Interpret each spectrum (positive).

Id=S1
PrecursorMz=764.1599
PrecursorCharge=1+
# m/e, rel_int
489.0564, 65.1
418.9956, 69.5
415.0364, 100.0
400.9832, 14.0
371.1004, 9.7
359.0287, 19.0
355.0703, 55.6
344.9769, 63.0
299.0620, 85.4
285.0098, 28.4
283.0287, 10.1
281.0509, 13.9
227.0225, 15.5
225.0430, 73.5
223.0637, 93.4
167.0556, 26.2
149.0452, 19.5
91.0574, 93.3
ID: Unassigned. Retention time: 11.5 min.

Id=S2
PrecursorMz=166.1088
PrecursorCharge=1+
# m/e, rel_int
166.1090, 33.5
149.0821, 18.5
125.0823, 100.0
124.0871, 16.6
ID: Ion formula C7H12N5+; adduct and structure open. Retention time: 11.6 min.

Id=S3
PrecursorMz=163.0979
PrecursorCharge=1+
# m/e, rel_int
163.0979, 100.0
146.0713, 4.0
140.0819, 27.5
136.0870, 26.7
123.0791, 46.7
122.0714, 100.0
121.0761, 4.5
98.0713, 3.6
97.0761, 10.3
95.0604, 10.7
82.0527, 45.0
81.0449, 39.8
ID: Ion formula C8H11N4+; adduct and structure open. Retention time: 11.6 min.

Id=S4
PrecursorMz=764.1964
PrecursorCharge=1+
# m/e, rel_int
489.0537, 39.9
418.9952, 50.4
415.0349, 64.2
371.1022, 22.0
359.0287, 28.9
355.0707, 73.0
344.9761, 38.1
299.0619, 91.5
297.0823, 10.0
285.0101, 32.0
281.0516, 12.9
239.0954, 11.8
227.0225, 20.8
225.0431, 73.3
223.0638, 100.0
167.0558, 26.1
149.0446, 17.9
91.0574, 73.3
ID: Not annotated. Retention time: 11.6 min.

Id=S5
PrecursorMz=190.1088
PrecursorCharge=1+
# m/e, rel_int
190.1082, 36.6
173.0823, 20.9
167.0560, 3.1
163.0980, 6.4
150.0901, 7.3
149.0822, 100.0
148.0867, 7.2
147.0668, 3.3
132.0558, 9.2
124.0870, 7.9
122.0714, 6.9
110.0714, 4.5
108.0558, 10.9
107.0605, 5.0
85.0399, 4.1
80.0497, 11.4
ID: Ion formula C9H12N5+; adduct and structure open. Retention time: 11.6 min.

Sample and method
Source given for the study: environmental samples
Instrument: Q Exactive
Study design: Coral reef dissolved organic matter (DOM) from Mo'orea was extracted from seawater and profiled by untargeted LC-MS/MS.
Setting: coral reef, Mo'orea
Material: seawater DOM (PPL extract)
Method: Q Exactive LC-MS/MS, PPL extract
Project: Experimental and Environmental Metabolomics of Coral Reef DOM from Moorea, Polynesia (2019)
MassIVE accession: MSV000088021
